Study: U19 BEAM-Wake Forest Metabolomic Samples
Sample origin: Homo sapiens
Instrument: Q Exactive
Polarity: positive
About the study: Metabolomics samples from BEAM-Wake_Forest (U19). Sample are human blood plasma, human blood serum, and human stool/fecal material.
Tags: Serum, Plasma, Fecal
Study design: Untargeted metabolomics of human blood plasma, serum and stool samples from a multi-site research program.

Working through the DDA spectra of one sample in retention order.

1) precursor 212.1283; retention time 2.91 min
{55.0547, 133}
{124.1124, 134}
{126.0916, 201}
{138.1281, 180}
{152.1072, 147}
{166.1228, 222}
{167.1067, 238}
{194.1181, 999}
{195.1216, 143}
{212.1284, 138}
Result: C11H18NO3+; most likely C11H17NO3 as [M+H]+. No structure assigned.
Assigned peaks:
m/z 212.1284 C11H18NO3+ precursor
m/z 194.1181 C11H16NO2+ (H2O lost)
m/z 167.1067 C10H15O2+ (CH3NO lost)
m/z 166.1228 C10H16NO+ (CH2O2 lost)
m/z 152.1072 C9H14NO+ (C2H4O2 lost)
m/z 138.1281 C9H16N+ (C2H2O3 lost)
m/z 126.0916 C7H12NO+ (C4H6O2 lost)
m/z 124.1124 C8H14N+ (C3H4O3 lost)
m/z 55.0547 C4H7+ (C7H11NO3 lost)

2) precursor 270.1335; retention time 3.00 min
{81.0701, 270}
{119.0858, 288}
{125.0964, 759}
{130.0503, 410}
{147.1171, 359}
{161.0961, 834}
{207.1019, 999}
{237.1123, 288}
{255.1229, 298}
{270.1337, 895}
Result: Ion formula probably C13H20NO5+.
Assigned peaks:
m/z 270.1337 C13H20NO5+ precursor
m/z 207.1019 C12H15O3+ (CH5NO2 lost)
m/z 161.0961 C11H13O+ (C2H7NO4 lost)
m/z 147.1171 C11H15+ (C2H5NO5 lost)
m/z 125.0964 C8H13O+ (C5H7NO4 lost)
m/z 119.0858 C9H11+ (C4H9NO5 lost)
m/z 81.0701 C6H9+ (C7H11NO5 lost)

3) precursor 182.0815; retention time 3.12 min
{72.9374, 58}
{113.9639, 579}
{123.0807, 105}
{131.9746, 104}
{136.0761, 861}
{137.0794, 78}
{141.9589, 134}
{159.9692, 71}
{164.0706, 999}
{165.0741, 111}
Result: C9H12NO3+; most likely C9H11NO3 as [M+H]+. No structure assigned.
Assigned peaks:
m/z 164.0706 C9H10NO2+ (H2O lost)
m/z 136.0761 C8H10NO+ (CH2O2 lost)
m/z 123.0807 C8H11O+ (CHNO2 lost)

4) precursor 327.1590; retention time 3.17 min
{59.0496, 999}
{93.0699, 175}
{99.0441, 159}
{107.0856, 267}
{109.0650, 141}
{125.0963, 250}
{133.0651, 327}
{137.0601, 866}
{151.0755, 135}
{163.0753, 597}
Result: Composition C20H23O4+; not identified further.
Assigned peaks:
m/z 163.0753 C10H11O2+ (C10H12O2 lost)
m/z 151.0755 C9H11O2+ (C11H12O2 lost)
m/z 137.0601 C8H9O2+ (C12H14O2 lost)
m/z 133.0651 C9H9O+ (C11H14O3 lost)
m/z 125.0963 C8H13O+
m/z 109.0650 C7H9O+
m/z 107.0856 C8H11+
m/z 99.0441 C5H7O2+
m/z 93.0699 C7H9+
m/z 59.0496 C3H7O+

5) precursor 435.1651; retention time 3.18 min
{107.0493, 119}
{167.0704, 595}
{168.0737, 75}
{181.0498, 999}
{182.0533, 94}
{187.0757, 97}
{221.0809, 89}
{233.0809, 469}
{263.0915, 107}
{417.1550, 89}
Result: C22H27O9+; most likely C22H26O9 as [M+H]+. No structure assigned. Likely class: Furanoid lignans.
Candidates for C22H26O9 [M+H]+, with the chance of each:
Ciwujiatone, COc1cc(C(=O)C2COC(c3cc(OC)c(O)c(OC)c3)C2CO)cc(OC)c1O (0.45)
COc1cc(C2OCC3C2COC3(O)c2cc(OC)c(O)c(OC)c2)cc(OC)c1O (in silico) (0.03)
none of these (0.52)
Assigned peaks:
m/z 417.1550 C22H25O8+ (H2O lost)
m/z 263.0915 C14H15O5+ (C8H12O4 lost)
m/z 233.0809 C13H13O4+
m/z 221.0809 C12H13O4+
m/z 187.0757 C12H11O2+
m/z 181.0498 C9H9O4+
m/z 167.0704 C9H11O3+
m/z 107.0493 C7H7O+

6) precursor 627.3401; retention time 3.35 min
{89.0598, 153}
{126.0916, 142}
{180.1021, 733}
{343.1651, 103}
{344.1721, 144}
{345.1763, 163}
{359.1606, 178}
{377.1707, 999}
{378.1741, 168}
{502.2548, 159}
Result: C33H47N4O8+; most likely C33H46N4O8 as [M+H]+. No structure assigned. Likely class: Tetrapyrroles and derivatives.
Assigned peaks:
m/z 502.2548 C26H36N3O7+ (C7H11NO lost)
m/z 377.1707 C19H25N2O6+
m/z 359.1606 C19H23N2O5+
m/z 345.1763 C14H25N4O6+
m/z 343.1651 C19H23N2O4+
m/z 180.1021 C10H14NO2+
m/z 126.0916 C7H12NO+

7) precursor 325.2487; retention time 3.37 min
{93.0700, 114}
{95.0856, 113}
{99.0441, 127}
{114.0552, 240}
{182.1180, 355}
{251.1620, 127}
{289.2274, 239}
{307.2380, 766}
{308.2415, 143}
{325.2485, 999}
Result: Composition C18H33N2O3+; not identified further.
Assigned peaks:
m/z 325.2485 C18H33N2O3+ precursor
m/z 307.2380 C18H31N2O2+ (H2O lost)
m/z 289.2274 C18H29N2O+ (2 H2O lost)
m/z 182.1180 C10H16NO2+ (C8H17NO lost)
m/z 114.0552 C5H8NO2+
m/z 99.0441 C5H7O2+
m/z 95.0856 C7H11+
m/z 93.0700 C7H9+

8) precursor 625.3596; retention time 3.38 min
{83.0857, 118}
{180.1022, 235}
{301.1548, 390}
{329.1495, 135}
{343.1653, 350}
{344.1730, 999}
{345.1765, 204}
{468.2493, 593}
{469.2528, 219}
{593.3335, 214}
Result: C34H49N4O7+; most likely C34H48N4O7 as [M+H]+. No structure assigned. Likely class: Tetrapyrroles and derivatives.
Assigned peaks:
m/z 593.3335 C33H45N4O6+ (CH4O lost)
m/z 468.2493 C26H34N3O5+ (C8H15NO2 lost)
m/z 344.1730 C19H24N2O4+•
m/z 343.1653 C19H23N2O4+
m/z 329.1495 C18H21N2O4+
m/z 301.1548 C17H21N2O3+
m/z 180.1022 C10H14NO2+
m/z 83.0857 C6H11+

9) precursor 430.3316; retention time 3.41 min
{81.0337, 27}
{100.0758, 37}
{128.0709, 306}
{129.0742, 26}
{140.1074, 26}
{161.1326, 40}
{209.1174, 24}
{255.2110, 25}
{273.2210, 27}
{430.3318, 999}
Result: Composition C27H44NO3+; not identified further.
Assigned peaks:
m/z 430.3318 C27H44NO3+ precursor
m/z 273.2210 C19H29O+ (C8H15NO2 lost)
m/z 255.2110 C19H27+ (C8H17NO3 lost)
m/z 209.1174 C12H17O3+
m/z 161.1326 C12H17+
m/z 140.1074 C8H14NO+
m/z 128.0709 C6H10NO2+
m/z 100.0758 C5H10NO+
m/z 81.0337 C5H5O+

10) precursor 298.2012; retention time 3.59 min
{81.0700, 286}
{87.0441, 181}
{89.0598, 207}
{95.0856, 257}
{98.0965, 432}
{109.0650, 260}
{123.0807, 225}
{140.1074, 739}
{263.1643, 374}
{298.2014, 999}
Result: Composition C16H28NO4+; not identified further.
Assigned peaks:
m/z 298.2014 C16H28NO4+ precursor
m/z 263.1643 C16H23O3+ (H2O + NH3 lost)
m/z 123.0807 C8H11O+ (C8H17NO3 lost)
m/z 109.0650 C7H9O+ (C9H19NO3 lost)
m/z 95.0856 C7H11+
m/z 87.0441 C4H7O2+
m/z 81.0700 C6H9+

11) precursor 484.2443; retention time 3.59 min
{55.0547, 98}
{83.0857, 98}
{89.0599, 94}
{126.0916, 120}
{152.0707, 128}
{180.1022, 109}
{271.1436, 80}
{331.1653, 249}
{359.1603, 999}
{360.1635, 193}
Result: Composition C26H34N3O6+; not identified further.
Assigned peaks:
m/z 359.1603 C19H23N2O5+ (C7H11NO lost)
m/z 331.1653 C18H23N2O4+ (C8H11NO2 lost)
m/z 271.1436 C16H19N2O2+
m/z 180.1022 C10H14NO2+
m/z 152.0707 C8H10NO2+
m/z 126.0916 C7H12NO+
m/z 83.0857 C6H11+
m/z 55.0547 C4H7+

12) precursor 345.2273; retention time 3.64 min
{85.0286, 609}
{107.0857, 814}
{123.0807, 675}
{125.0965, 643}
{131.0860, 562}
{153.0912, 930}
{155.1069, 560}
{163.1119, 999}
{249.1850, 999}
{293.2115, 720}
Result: Ion formula probably C18H33O6+.
Assigned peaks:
m/z 249.1850 C16H25O2+ (C2H8O4 lost)
m/z 163.1119 C11H15O+ (C7H18O5 lost)
m/z 155.1069 C9H15O2+ (C9H18O4 lost)
m/z 153.0912 C9H13O2+ (C9H20O4 lost)
m/z 131.0860 C10H11+
m/z 125.0965 C8H13O+
m/z 123.0807 C8H11O+
m/z 107.0857 C8H11+
m/z 85.0286 C4H5O2+

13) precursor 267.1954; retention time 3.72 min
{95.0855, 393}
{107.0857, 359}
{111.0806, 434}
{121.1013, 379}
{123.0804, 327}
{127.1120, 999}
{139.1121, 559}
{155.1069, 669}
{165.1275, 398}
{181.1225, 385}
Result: Composition C16H27O3+; not identified further.
Assigned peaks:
m/z 181.1225 C11H17O2+ (C5H10O lost)
m/z 165.1275 C11H17O+ (C5H10O2 lost)
m/z 155.1069 C9H15O2+ (C7H12O lost)
m/z 139.1121 C9H15O+ (C7H12O2 lost)
m/z 127.1120 C8H15O+ (C8H12O2 lost)
m/z 123.0804 C8H11O+ (C8H16O2 lost)
m/z 121.1013 C9H13+ (C7H14O3 lost)
m/z 111.0806 C7H11O+ (C9H16O2 lost)
m/z 107.0857 C8H11+ (C8H16O3 lost)
m/z 95.0855 C7H11+ (C9H16O3 lost)

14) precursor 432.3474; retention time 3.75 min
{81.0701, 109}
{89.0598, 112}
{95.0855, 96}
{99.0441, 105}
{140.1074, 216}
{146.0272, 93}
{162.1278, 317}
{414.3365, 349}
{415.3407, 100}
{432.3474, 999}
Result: C27H46NO3+; most likely C27H45NO3 as [M+H]+. No structure assigned. Likely class: Steroids and steroid derivatives.
Assigned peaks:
m/z 432.3474 C27H46NO3+ precursor
m/z 414.3365 C27H44NO2+ (H2O lost)
m/z 162.1278 C11H16N+
m/z 140.1074 C8H14NO+
m/z 99.0441 C5H7O2+
m/z 95.0855 C7H11+
m/z 81.0701 C6H9+

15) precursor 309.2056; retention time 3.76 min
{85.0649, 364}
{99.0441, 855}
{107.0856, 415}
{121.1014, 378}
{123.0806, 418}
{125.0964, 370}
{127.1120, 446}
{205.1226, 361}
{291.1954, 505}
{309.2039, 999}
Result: Unassigned.

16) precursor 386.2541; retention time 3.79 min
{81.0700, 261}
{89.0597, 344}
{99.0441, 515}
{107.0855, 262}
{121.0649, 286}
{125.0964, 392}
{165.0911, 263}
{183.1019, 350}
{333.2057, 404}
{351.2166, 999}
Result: Composition C20H36NO6+; not identified further.
Assigned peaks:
m/z 351.2166 C20H31O5+ (H2O + NH3 lost)
m/z 333.2057 C20H29O4+ (2 H2O + NH3 lost)
m/z 183.1019 C10H15O3+
m/z 165.0911 C10H13O2+
m/z 125.0964 C8H13O+
m/z 121.0649 C8H9O+
m/z 107.0855 C8H11+
m/z 99.0441 C5H7O2+
m/z 89.0597 C4H9O2+
m/z 81.0700 C6H9+

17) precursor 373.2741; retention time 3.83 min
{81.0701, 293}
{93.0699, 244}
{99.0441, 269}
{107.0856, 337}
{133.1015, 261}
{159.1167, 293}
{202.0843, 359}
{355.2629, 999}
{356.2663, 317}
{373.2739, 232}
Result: Composition C24H37O3+; not identified further. Likely class: Steroids and steroid derivatives.
Assigned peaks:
m/z 373.2739 C24H37O3+ precursor
m/z 355.2629 C24H35O2+ (H2O lost)
m/z 159.1167 C12H15+
m/z 133.1015 C10H13+
m/z 107.0856 C8H11+
m/z 99.0441 C5H7O2+
m/z 93.0699 C7H9+
m/z 81.0701 C6H9+

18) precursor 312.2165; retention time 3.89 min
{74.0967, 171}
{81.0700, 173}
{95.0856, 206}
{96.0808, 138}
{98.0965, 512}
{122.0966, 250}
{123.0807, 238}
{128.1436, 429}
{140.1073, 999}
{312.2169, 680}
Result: Formula only (level 4): C17H29NO4, [M+H]+.
Assigned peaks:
m/z 312.2169 C17H30NO4+ precursor
m/z 140.1073 C8H14NO+ (C9H16O3 lost)
m/z 128.1436 C8H18N+ (C9H12O4 lost)
m/z 123.0807 C8H11O+ (C9H19NO3 lost)
m/z 122.0966 C8H12N+ (C9H18O4 lost)
m/z 98.0965 C6H12N+
m/z 96.0808 C6H10N+
m/z 95.0856 C7H11+
m/z 81.0700 C6H9+
m/z 74.0967 C4H12N+

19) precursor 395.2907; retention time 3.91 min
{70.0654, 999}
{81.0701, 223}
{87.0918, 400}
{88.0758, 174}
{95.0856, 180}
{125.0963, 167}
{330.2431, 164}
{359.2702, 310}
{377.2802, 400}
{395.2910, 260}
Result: Composition C22H39N2O4+; not identified further.
Assigned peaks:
m/z 395.2910 C22H39N2O4+ precursor
m/z 377.2802 C22H37N2O3+ (H2O lost)
m/z 359.2702 C22H35N2O2+ (2 H2O lost)
m/z 330.2431 C21H32NO2+ (CH7NO2 lost)
m/z 125.0963 C8H13O+
m/z 95.0856 C7H11+
m/z 88.0758 C4H10NO+
m/z 87.0918 C4H11N2+
m/z 81.0701 C6H9+
m/z 70.0654 C4H8N+

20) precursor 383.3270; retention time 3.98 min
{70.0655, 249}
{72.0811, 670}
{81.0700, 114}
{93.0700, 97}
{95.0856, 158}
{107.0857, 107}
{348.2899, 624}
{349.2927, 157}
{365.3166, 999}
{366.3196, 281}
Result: C22H43N2O3+; most likely C22H42N2O3 as [M+H]+. No structure assigned.
Assigned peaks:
m/z 365.3166 C22H41N2O2+ (H2O lost)
m/z 348.2899 C22H38NO2+ (H2O + NH3 lost)
m/z 107.0857 C8H11+
m/z 95.0856 C7H11+
m/z 93.0700 C7H9+
m/z 81.0700 C6H9+
m/z 72.0811 C4H10N+
m/z 70.0655 C4H8N+

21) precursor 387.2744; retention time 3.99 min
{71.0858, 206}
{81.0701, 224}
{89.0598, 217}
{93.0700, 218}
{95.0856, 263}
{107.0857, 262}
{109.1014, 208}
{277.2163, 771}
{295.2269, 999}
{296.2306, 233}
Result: C21H39O6+; most likely C21H38O6 as [M+H]+. No structure assigned.
Assigned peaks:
m/z 295.2269 C18H31O3+ (C3H8O3 lost)
m/z 277.2163 C18H29O2+ (C3H10O4 lost)
m/z 109.1014 C8H13+
m/z 107.0857 C8H11+
m/z 95.0856 C7H11+
m/z 93.0700 C7H9+
m/z 81.0701 C6H9+
m/z 71.0858 C5H11+

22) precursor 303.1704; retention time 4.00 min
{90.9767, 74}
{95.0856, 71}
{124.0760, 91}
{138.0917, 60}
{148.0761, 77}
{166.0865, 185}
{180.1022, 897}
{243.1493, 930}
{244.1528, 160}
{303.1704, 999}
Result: Composition C17H23N2O3+; not identified further.
Assigned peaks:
m/z 303.1704 C17H23N2O3+ precursor
m/z 243.1493 C15H19N2O+ (C2H4O2 lost)
m/z 180.1022 C10H14NO2+ (C7H9NO lost)
m/z 166.0865 C9H12NO2+ (C8H11NO lost)
m/z 148.0761 C9H10NO+ (C8H13NO2 lost)
m/z 138.0917 C8H12NO+ (C9H11NO2 lost)
m/z 124.0760 C7H10NO+ (C10H13NO2 lost)
m/z 95.0856 C7H11+

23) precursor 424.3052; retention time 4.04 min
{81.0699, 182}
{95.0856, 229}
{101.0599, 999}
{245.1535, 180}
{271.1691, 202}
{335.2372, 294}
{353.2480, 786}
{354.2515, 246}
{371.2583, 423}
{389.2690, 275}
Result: C24H42NO5+; most likely C24H38O5 as [M+NH4]+. No structure assigned. Likely class: Steroids and steroid derivatives.
Assigned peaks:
m/z 389.2690 C24H37O4+ (H2O + NH3 lost)
m/z 371.2583 C24H35O3+ (2 H2O + NH3 lost)
m/z 353.2480 C24H33O2+ (H9NO3 lost)
m/z 335.2372 C24H31O+ (H11NO4 lost)
m/z 101.0599 C5H9O2+
m/z 95.0856 C7H11+
m/z 81.0699 C6H9+

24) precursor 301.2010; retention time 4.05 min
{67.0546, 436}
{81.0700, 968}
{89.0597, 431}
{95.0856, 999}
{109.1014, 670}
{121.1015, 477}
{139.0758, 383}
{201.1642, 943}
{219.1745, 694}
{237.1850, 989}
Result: C16H29O5+; most likely C16H28O5 as [M+H]+. No structure assigned.
Candidates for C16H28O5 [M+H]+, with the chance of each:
O=C(O)CCCCCCCC(=O)CCCCCCC(=O)O (in silico) (0.11)
none of these (0.89)
Assigned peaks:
m/z 237.1850 C15H25O2+ (CH2O2 + H2O lost)
m/z 219.1745 C15H23O+ (CH6O4 lost)
m/z 201.1642 C15H21+ (CH8O5 lost)
m/z 139.0758 C8H11O2+ (C8H18O3 lost)
m/z 121.1015 C9H13+ (C7H16O5 lost)
m/z 109.1014 C8H13+ (C8H16O5 lost)
m/z 95.0856 C7H11+
m/z 89.0597 C4H9O2+
m/z 81.0700 C6H9+
m/z 67.0546 C5H7+

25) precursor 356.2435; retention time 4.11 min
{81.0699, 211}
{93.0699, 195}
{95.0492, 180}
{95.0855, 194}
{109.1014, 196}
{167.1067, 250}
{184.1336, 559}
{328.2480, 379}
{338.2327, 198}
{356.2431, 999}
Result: Composition C19H34NO5+; not identified further.
Assigned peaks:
m/z 356.2431 C19H34NO5+ precursor
m/z 338.2327 C19H32NO4+ (H2O lost)
m/z 328.2480 C18H34NO4+ (CO lost)
m/z 184.1336 C10H18NO2+ (C9H16O3 lost)
m/z 167.1067 C10H15O2+ (C9H19NO3 lost)
m/z 109.1014 C8H13+
m/z 95.0855 C7H11+
m/z 95.0492 C6H7O+
m/z 93.0699 C7H9+
m/z 81.0699 C6H9+

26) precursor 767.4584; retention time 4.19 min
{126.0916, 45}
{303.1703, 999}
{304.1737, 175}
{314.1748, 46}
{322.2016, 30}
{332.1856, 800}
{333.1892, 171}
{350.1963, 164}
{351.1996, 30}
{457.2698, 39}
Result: Unassigned.

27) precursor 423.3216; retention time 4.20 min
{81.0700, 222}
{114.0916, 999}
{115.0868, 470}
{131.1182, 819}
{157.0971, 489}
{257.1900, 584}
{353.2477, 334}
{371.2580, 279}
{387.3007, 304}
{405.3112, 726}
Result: C24H43N2O4+; most likely C24H42N2O4 as [M+H]+. No structure assigned.
Assigned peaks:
m/z 405.3112 C24H41N2O3+ (H2O lost)
m/z 387.3007 C24H39N2O2+ (2 H2O lost)
m/z 157.0971 C7H13N2O2+
m/z 131.1182 C6H15N2O+
m/z 115.0868 C5H11N2O+
m/z 114.0916 C6H12NO+
m/z 81.0700 C6H9+

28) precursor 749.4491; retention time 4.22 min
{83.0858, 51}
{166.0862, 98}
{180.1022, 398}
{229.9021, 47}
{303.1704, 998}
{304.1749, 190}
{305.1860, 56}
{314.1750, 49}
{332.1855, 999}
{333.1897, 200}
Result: Not annotated.

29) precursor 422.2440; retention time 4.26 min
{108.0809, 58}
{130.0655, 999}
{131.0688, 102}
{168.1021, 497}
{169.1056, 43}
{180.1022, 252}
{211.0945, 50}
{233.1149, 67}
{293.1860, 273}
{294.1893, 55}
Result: C25H32N3O3+; most likely C25H31N3O3 as [M+H]+. No structure assigned.
Assigned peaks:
m/z 293.1860 C16H25N2O3+ (C9H7N lost)
m/z 180.1022 C10H14NO2+
m/z 168.1021 C9H14NO2+
m/z 130.0655 C9H8N+
m/z 108.0809 C7H10N+

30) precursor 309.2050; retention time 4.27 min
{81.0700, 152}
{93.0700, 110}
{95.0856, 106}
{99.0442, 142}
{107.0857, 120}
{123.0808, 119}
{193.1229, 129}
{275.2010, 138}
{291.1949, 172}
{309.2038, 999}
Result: No confident match or formula.

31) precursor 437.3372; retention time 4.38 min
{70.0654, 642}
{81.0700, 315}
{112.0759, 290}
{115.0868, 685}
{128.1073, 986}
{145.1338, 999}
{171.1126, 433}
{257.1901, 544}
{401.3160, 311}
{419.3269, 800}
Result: C25H45N2O4+; most likely C25H44N2O4 as [M+H]+. No structure assigned.
Assigned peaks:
m/z 419.3269 C25H43N2O3+ (H2O lost)
m/z 401.3160 C25H41N2O2+ (2 H2O lost)
m/z 171.1126 C8H15N2O2+
m/z 145.1338 C7H17N2O+
m/z 128.1073 C7H14NO+
m/z 115.0868 C5H11N2O+
m/z 112.0759 C6H10NO+
m/z 81.0700 C6H9+
m/z 70.0654 C4H8N+

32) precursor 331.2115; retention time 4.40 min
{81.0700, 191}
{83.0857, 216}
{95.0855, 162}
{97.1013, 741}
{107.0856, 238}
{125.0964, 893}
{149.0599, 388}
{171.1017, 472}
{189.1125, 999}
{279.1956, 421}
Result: C17H31O6+; most likely C17H30O6 as [M+H]+. No structure assigned.
Candidates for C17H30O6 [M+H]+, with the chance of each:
O=C(O)CCCCCCCOC(=O)CCCCCCCC(=O)O (in silico) (0.10)
none of these (0.90)
Assigned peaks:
m/z 189.1125 C9H17O4+ (C8H14O2 lost)
m/z 171.1017 C9H15O3+ (C8H16O3 lost)
m/z 149.0599 C9H9O2+ (C8H22O4 lost)
m/z 125.0964 C8H13O+
m/z 107.0856 C8H11+
m/z 97.1013 C7H13+
m/z 95.0855 C7H11+
m/z 83.0857 C6H11+
m/z 81.0700 C6H9+

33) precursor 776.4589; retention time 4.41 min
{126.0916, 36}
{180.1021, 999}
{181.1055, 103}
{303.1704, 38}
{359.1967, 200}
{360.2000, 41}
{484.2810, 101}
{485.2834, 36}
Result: No annotation.

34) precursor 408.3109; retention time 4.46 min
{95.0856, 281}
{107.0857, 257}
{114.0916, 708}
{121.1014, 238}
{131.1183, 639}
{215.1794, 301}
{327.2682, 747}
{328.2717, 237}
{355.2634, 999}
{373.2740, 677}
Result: Composition C24H42NO4+; not identified further. Likely class: Steroids and steroid derivatives.
Assigned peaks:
m/z 373.2740 C24H37O3+ (H2O + NH3 lost)
m/z 355.2634 C24H35O2+ (2 H2O + NH3 lost)
m/z 327.2682 C23H35O+ (CH7NO3 lost)
m/z 215.1794 C16H23+ (C8H19NO4 lost)
m/z 121.1014 C9H13+
m/z 107.0857 C8H11+
m/z 95.0856 C7H11+

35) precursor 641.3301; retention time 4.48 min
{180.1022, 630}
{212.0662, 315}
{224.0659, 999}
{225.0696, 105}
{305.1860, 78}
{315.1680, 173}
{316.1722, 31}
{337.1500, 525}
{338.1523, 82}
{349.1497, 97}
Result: Not annotated.

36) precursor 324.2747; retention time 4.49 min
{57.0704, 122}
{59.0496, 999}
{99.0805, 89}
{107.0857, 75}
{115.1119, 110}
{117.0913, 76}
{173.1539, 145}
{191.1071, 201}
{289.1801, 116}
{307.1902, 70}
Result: C16H38NO5+; most likely C16H34O5 as [M+NH4]+. No structure assigned. Likely class: Organooxygen compounds.
Candidates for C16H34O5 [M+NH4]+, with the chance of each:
3-[3-[3-(3-butoxypropoxy)propoxy]propoxy]propan-1-ol, CCCCOCCCOCCCOCCCOCCCO (0.30)
CCCCOCC(C)OCC(C)OCC(C)OCC(C)O (0.20)
2-[2-[2-(2-butoxypropoxy)propoxy]propoxy]propan-1-ol, CCCCOC(C)COC(C)COC(C)COC(C)CO (0.03)
none of these (0.47)
Assigned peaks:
m/z 173.1539 C10H21O2+ (C6H17NO3 lost)
m/z 117.0913 C6H13O2+
m/z 115.1119 C7H15O+
m/z 107.0857 C8H11+
m/z 99.0805 C6H11O+
m/z 59.0496 C3H7O+
m/z 57.0704 C4H9+

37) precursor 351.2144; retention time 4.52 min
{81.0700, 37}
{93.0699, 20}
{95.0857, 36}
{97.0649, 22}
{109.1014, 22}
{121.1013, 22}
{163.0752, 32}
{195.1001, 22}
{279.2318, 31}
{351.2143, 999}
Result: C18H32NaO5+; most likely C18H32O5 as [M+Na]+. No structure assigned.
Assigned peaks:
m/z 351.2143 C18H32NaO5+ precursor
m/z 195.1001 C9H16NaO3+ (C9H16O2 lost)
m/z 163.0752 C10H11O2+ (C8H21NaO3 lost)
m/z 121.1013 C9H13+
m/z 109.1014 C8H13+
m/z 97.0649 C6H9O+
m/z 95.0857 C7H11+
m/z 93.0699 C7H9+
m/z 81.0700 C6H9+

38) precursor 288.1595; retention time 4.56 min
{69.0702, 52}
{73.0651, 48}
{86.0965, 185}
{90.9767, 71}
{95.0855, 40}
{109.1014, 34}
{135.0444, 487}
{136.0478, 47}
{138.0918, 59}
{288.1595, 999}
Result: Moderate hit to Piperanine, O=C(C=CCCc1ccc2c(c1)OCO2)N1CCCCC1; C17H21NO3 as [M+H]+. The formula is firmer than the structure.
Assigned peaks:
m/z 288.1595 C17H22NO3+ precursor
m/z 138.0918 C8H12NO+ (C9H10O2 lost)
m/z 135.0444 C8H7O2+ (C9H15NO lost)
m/z 86.0965 C5H12N+
m/z 69.0702 C5H9+
